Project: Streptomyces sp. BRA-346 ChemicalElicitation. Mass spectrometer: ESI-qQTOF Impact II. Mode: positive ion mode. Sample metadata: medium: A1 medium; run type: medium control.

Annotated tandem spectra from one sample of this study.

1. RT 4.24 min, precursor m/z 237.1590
92.049:20[C6H6N+] 100.112:72[C6H14N+] 120.044:100 164.070:39[C9H10NO2+]
-> [M+H]+, C13H20N2O2, CCN(CC)CCOC(=O)c1ccc(N)cc1, Procaine [level 2]. (Benzenoids > Benzene and substituted derivatives)

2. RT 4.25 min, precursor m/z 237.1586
92.049:17[C6H6N+] 100.112:70[C6H14N+] 101.115:4 120.044:100 121.047:6 164.070:36[C9H10NO2+]
-> [M+H]+ of Procaine (C13H20N2O2); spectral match. c1cc(N)ccc1C(=O)OCCN(CC)CC. Class: Benzenoids > Benzene and substituted derivatives.

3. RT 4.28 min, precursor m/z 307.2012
72.080:5[C4H10N+] 92.050:6[C6H6N+] 100.112:100[C6H14N+] 101.116:6 119.072:4 120.044:33 130.065:5[C9H8N+] 146.060:35[C9H8NO+] 190.086:99[C11H12NO2+] 191.088:9 234.075:7 234.114:10 307.199:7[C17H27N2O3+ precursor]
-> Likely formula C17H26N2O3 ([M+H]+, ion C17H27N2O3+). Likely class: Benzene and substituted derivatives.
Candidates for C17H26N2O3 [M+H]+, with the chance of each: CCN(CC)CCOC(=O)c1ccc(NCCC(C)=O)cc1 (in silico) (20%) | none of these (80%)

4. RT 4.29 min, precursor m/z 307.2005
92.050:6[C6H6N+] 100.112:100[C6H14N+] 119.073:7 120.044:21 146.060:29[C9H8NO+] 190.086:92[C11H12NO2+] 191.091:8 234.112:10[C13H16NO3+]
-> Likely formula C17H26N2O3 ([M+H]+, ion C17H27N2O3+).
Candidates for C17H26N2O3 [M+H]+, with the chance of each: CCN(CC)CCOC(=O)c1ccc(NCCC(C)=O)cc1 (in silico) (20%) | none of these (80%)

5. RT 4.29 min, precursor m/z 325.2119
72.080:6[C4H10N+] 100.112:91[C6H14N+] 101.115:6 119.072:5 120.044:22 130.065:6[C9H8N+] 137.924:9 146.059:33[C9H8NO+] 152.949:9 162.001:5 170.956:28 186.927:4 190.085:30 208.096:100[C11H14NO3+] 209.101:8 252.122:7[C13H18NO4+] 279.115:7 325.212:9[C17H29N2O4+ precursor]
-> Likely formula C17H28N2O4 ([M+H]+, ion C17H29N2O4+). Likely class: Benzene and substituted derivatives.

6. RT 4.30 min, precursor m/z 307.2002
72.080:4[C4H10N+] 91.054:4[C7H7+] 92.051:4 100.112:80[C6H14N+] 119.074:5 120.045:22 146.060:32[C9H8NO+] 190.086:100[C11H12NO2+] 191.090:6 234.076:5 234.111:12[C13H16NO3+] 307.199:7[C17H27N2O3+ precursor]
-> Likely formula C17H26N2O3 ([M+H]+, ion C17H27N2O3+). Likely class: Benzene and substituted derivatives.
Candidates for C17H26N2O3 [M+H]+, with the chance of each: CCN(CC)CCOC(=O)c1ccc(NCCC(C)=O)cc1 (in silico) (20%) | none of these (80%)

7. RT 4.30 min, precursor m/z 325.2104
72.081:8[C4H10N+] 100.112:89[C6H14N+] 101.116:5 120.044:14 137.009:5 146.060:37[C9H8NO+] 152.948:5 162.001:12 170.958:16 190.086:30 208.097:100[C11H14NO3+] 209.100:9 246.930:4 252.123:10[C13H18NO4+] 279.116:18 325.214:6
-> Likely formula C17H28N2O4 ([M+H]+, ion C17H29N2O4+). Likely class: Benzene and substituted derivatives.

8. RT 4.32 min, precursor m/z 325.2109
72.081:5[C4H10N+] 92.050:6[C6H6N+] 100.111:73[C6H14N+] 101.115:5 120.045:11 137.006:4 146.059:28[C9H8NO+] 152.946:4 162.001:7 170.957:11 190.086:28 206.028:4 208.096:100[C11H14NO3+] 209.100:4 252.123:6[C13H18NO4+] 279.115:9 325.213:7[C17H29N2O4+ precursor]
-> Likely formula C17H28N2O4 ([M+H]+, ion C17H29N2O4+). Likely class: Benzene and substituted derivatives.

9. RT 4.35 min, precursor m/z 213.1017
115.054:40[C9H7+] 140.049:14[C10H6N+] 167.069:5 195.091:100[C13H11N2+] 196.094:13 213.101:11[C13H13N2O+ precursor]
-> Likely formula C13H12N2O ([M+H]+, ion C13H13N2O+).
Candidates for C13H12N2O [M+H]+, with the chance of each: Cordysinin C, CC(O)c1nccc2c1[nH]c1ccccc12 (14%) | 2-(1H-perimidin-2-yl)ethanol, OCCC1=Nc2cccc3cccc(c23)N1 (4%) | 2-(9H-beta-Carbolin-1-yl)ethanol, OCCc1nccc2c1[nH]c1ccccc12 (4%) | none of these (78%)

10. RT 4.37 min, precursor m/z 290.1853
100.112:100[C6H14N+] 101.115:5 104.049:4[C7H6N+] 118.065:6[C8H8N+] 119.036:14 120.044:10 173.070:98[C10H9N2O+] 174.073:6 211.144:5[C11H19N2O2+] 217.096:41[C12H13N2O2+] 290.186:11[C16H24N3O2+ precursor]
-> Likely formula C16H23N3O2 ([M+H]+, ion C16H24N3O2+). Likely class: Benzene and substituted derivatives.
Candidates for C16H23N3O2 [M+H]+, with the chance of each: 2-(diethylamino)ethyl 4-(2-cyanoethylamino)benzoate, CCN(CC)CCOC(=O)c1ccc(NCCC#N)cc1 (21%) | none of these (79%)

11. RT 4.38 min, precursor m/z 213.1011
115.054:43[C9H7+] 140.049:15[C10H6N+] 167.069:6 195.091:100[C13H11N2+] 196.094:11 213.101:8[C13H13N2O+ precursor]
-> Likely formula C13H12N2O ([M+H]+, ion C13H13N2O+).
Candidates for C13H12N2O [M+H]+, with the chance of each: Cordysinin C, CC(O)c1nccc2c1[nH]c1ccccc12 (49%) | 2-(9H-beta-Carbolin-1-yl)ethanol, OCCc1nccc2c1[nH]c1ccccc12 (7%) | 2-(1H-perimidin-2-yl)ethanol, OCCC1=Nc2cccc3cccc(c23)N1 (6%) | 1-(1H-perimidin-2-yl)ethanol, CC(O)C1=Nc2cccc3cccc(c23)N1 (5%) | none of these (33%)

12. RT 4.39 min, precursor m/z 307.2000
92.049:5[C6H6N+] 100.112:66[C6H14N+] 119.073:6 120.044:17 146.059:27[C9H8NO+] 190.085:100[C11H12NO2+] 191.089:8 192.066:6[C10H10NO3+] 234.111:12[C13H16NO3+] 307.201:6[C17H27N2O3+ precursor]
-> Likely formula C17H26N2O3 ([M+H]+, ion C17H27N2O3+). Likely class: Benzene and substituted derivatives.
Candidates for C17H26N2O3 [M+H]+, with the chance of each: CCN(CC)CCOC(=O)c1ccc(NCCC(C)=O)cc1 (in silico) (20%) | none of these (80%)

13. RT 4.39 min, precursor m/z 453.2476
100.112:61[C6H14N+] 120.044:100 121.048:5 164.070:12[C9H10NO2+] 336.133:7[C19H18N3O3+] 453.248:35[C25H33N4O4+ precursor]
-> Composition C25H33N4O4+; not identified further. Another ion of the same compound would help confirm this.

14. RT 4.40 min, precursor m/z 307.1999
100.112:56[C6H14N+] 120.044:14 146.060:31[C9H8NO+] 190.086:100[C11H12NO2+] 191.089:8 234.111:14[C13H16NO3+] 307.201:6[C17H27N2O3+ precursor]
-> Likely formula C17H26N2O3 ([M+H]+, ion C17H27N2O3+). Likely class: Benzene and substituted derivatives.
Candidates for C17H26N2O3 [M+H]+, with the chance of each: CCN(CC)CCOC(=O)c1ccc(NCCC(C)=O)cc1 (in silico) (20%) | none of these (80%)

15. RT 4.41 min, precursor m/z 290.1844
72.081:5[C4H10N+] 92.050:7[C6H6N+] 100.112:100[C6H14N+] 101.116:6 119.036:6 120.044:40 155.072:5 164.070:9[C9H10NO2+] 173.071:31[C10H9N2O+] 196.068:5 217.096:14[C12H13N2O2+] 218.081:8
-> Likely formula C16H23N3O2 ([M+H]+, ion C16H24N3O2+). Likely class: Benzene and substituted derivatives.
Candidates for C16H23N3O2 [M+H]+, with the chance of each: 2-(diethylamino)ethyl 4-(2-cyanoethylamino)benzoate, CCN(CC)CCOC(=O)c1ccc(NCCC#N)cc1 (21%) | none of these (79%)

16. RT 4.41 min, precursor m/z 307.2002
100.112:51[C6H14N+] 120.044:5 132.044:37[C8H6NO+] 146.060:8[C9H8NO+] 190.086:100[C11H12NO2+] 191.089:9 234.112:14[C13H16NO3+] 307.200:6[C17H27N2O3+ precursor]
-> Likely formula C17H26N2O3 ([M+H]+, ion C17H27N2O3+). Likely class: Benzene and substituted derivatives.
Candidates for C17H26N2O3 [M+H]+, with the chance of each: CCN(CC)CCOC(=O)c1ccc(NCCC(C)=O)cc1 (in silico) (20%) | none of these (80%)

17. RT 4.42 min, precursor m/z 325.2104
92.049:4[C6H6N+] 100.111:51[C6H14N+] 120.044:12 146.059:38[C9H8NO+] 170.957:6 190.085:23 208.096:100[C11H14NO3+] 209.100:7 252.121:9[C13H18NO4+] 325.211:7[C17H29N2O4+ precursor]
-> Likely formula C17H28N2O4 ([M+H]+, ion C17H29N2O4+). Likely class: Benzene and substituted derivatives.

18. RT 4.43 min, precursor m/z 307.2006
100.112:48[C6H14N+] 104.049:5[C7H6N+] 132.044:53[C8H6NO+] 190.086:100[C11H12NO2+] 191.089:12 234.112:18[C13H16NO3+] 307.201:8[C17H27N2O3+ precursor]
-> Likely formula C17H26N2O3 ([M+H]+, ion C17H27N2O3+). Likely class: Benzene and substituted derivatives.
Candidates for C17H26N2O3 [M+H]+, with the chance of each: CCN(CC)CCOC(=O)c1ccc(NCCC(C)=O)cc1 (in silico) (20%) | none of these (80%)

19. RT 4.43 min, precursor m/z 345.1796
72.081:5[C4H10N+] 81.033:12[C5H5O+] 100.112:100[C6H14N+] 228.065:70[C13H10NO3+] 229.068:7 272.091:26[C15H14NO4+] 345.178:20[C19H25N2O4+ precursor]
-> Likely formula C19H24N2O4 ([M+H]+, ion C19H25N2O4+). Likely class: Benzene and substituted derivatives.
Candidates for C19H24N2O4 [M+H]+, with the chance of each: CCN(CC)CCOC(=O)c1ccc(NCc2ccc(C=O)o2)cc1 (in silico) (13%) | CCN(CC)CCOC(=O)c1ccc(NC(=O)c2ccc(C)o2)cc1 (11%) | none of these (76%)

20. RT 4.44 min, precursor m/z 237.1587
92.049:18[C6H6N+] 100.112:77[C6H14N+] 120.044:100 121.048:4 164.070:36[C9H10NO2+]
-> [M+H]+ of Procaine (C13H20N2O2); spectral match. CCN(CC)CCOC(=O)c1ccc(N)cc1. (Benzenoids / Benzene and substituted derivatives)

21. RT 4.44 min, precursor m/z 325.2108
72.080:4[C4H10N+] 100.112:60[C6H14N+] 120.045:11 146.060:37[C9H8NO+] 170.956:6 190.086:29 208.096:100[C11H14NO3+] 209.098:8 252.123:5[C13H18NO4+] 325.213:4[C17H29N2O4+ precursor]
-> Likely formula C17H28N2O4 ([M+H]+, ion C17H29N2O4+). Likely class: Benzene and substituted derivatives.

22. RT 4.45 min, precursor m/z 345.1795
72.080:5[C4H10N+] 81.033:8[C5H5O+] 100.112:100[C6H14N+] 115.054:5[C9H7+] 228.065:69[C13H10NO3+] 229.069:6 272.092:25[C15H14NO4+] 345.180:19[C19H25N2O4+ precursor]
-> Likely formula C19H24N2O4 ([M+H]+, ion C19H25N2O4+). Likely class: Benzene and substituted derivatives.
Candidates for C19H24N2O4 [M+H]+, with the chance of each: CCN(CC)CCOC(=O)c1ccc(NCc2ccc(C=O)o2)cc1 (in silico) (13%) | CCN(CC)CCOC(=O)c1ccc(NC(=O)c2ccc(C)o2)cc1 (11%) | none of these (76%)

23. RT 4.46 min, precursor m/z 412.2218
100.112:87[C6H14N+] 101.115:5 120.044:100 121.047:6 130.063:9[C9H8N+] 158.060:6[C10H8NO+] 164.070:10[C9H10NO2+] 295.106:82[C17H15N2O3+] 296.110:11 339.133:6[C19H19N2O4+] 412.221:56[C23H30N3O4+ precursor]
-> Likely formula C23H29N3O4 ([M+H]+, ion C23H30N3O4+). Likely class: Benzene and substituted derivatives.
Candidates for C23H29N3O4 [M+H]+, with the chance of each: CCN(CC)CCOC(=O)c1ccc(NC(=O)Cc2ccc(NC(C)=O)cc2)cc1 (10%) | none of these (90%)

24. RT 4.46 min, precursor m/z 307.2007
100.112:49[C6H14N+] 104.049:5[C7H6N+] 132.044:51[C8H6NO+] 190.086:100[C11H12NO2+] 191.089:11 234.111:18[C13H16NO3+] 307.200:7[C17H27N2O3+ precursor]
-> Likely formula C17H26N2O3 ([M+H]+, ion C17H27N2O3+).
Candidates for C17H26N2O3 [M+H]+, with the chance of each: CCN(CC)CCOC(=O)c1ccc(NCCC(C)=O)cc1 (in silico) (20%) | none of these (80%)

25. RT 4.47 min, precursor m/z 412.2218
100.112:78[C6H14N+] 120.044:100 121.047:6 130.065:12[C9H8N+] 148.075:5[C9H10NO+] 158.059:7[C10H8NO+] 164.070:11[C9H10NO2+] 295.106:81[C17H15N2O3+] 296.109:11 339.133:6[C19H19N2O4+] 412.221:71[C23H30N3O4+ precursor]
-> Likely formula C23H29N3O4 ([M+H]+, ion C23H30N3O4+). Likely class: Benzene and substituted derivatives.
Candidates for C23H29N3O4 [M+H]+, with the chance of each: CCN(CC)CCOC(=O)c1ccc(NC(=O)Cc2ccc(NC(C)=O)cc2)cc1 (10%) | none of these (90%)

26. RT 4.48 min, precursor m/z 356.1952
72.081:5[C4H10N+] 100.112:89[C6H14N+] 120.044:100 121.049:5 164.070:15[C9H10NO2+] 239.080:40[C14H11N2O2+] 283.107:14[C16H15N2O3+] 356.195:16[C20H26N3O3+ precursor]
-> Likely formula C20H25N3O3 ([M+H]+, ion C20H26N3O3+). Likely class: Benzene and substituted derivatives.

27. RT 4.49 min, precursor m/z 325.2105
100.112:65[C6H14N+] 101.115:6 120.044:14 146.060:39[C9H8NO+] 170.956:6 190.085:27 207.083:5 208.096:100[C11H14NO3+] 209.100:8 252.123:7[C13H18NO4+] 325.211:7[C17H29N2O4+ precursor]
-> Likely formula C17H28N2O4 ([M+H]+, ion C17H29N2O4+).

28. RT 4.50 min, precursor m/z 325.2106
100.112:59[C6H14N+] 120.045:12 146.060:40[C9H8NO+] 170.957:6 190.086:29 208.096:100[C11H14NO3+] 209.099:6 252.123:7[C13H18NO4+] 325.212:8[C17H29N2O4+ precursor]
-> Likely formula C17H28N2O4 ([M+H]+, ion C17H29N2O4+). Likely class: Benzene and substituted derivatives.

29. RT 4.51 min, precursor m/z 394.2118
100.111:100[C6H14N+] 101.115:5 120.044:56 130.064:14[C9H8N+] 132.044:7[C8H6NO+] 146.060:12[C9H8NO+] 158.060:26[C10H8NO+] 159.064:4 164.073:5 263.176:4 277.096:51[C17H13N2O2+] 278.099:11 321.121:5[C19H17N2O3+] 394.212:22[C23H28N3O3+ precursor]
-> Likely formula C23H27N3O3 ([M+H]+, ion C23H28N3O3+). Likely class: Benzene and substituted derivatives.
Candidates for C23H27N3O3 [M+H]+, with the chance of each: CCN(CC)CCOC(=O)c1ccc(NCC(=O)c2c[nH]c3ccccc23)cc1 (12%) | CCN(CC)CCOC(=O)c1ccc(NC(=O)Cc2c[nH]c3ccccc23)cc1 (4%) | CCN(CC)CCOC(=O)c1ccc(NCc2cc(-c3ccccc3)no2)cc1 (in silico) (3%) | none of these (81%)
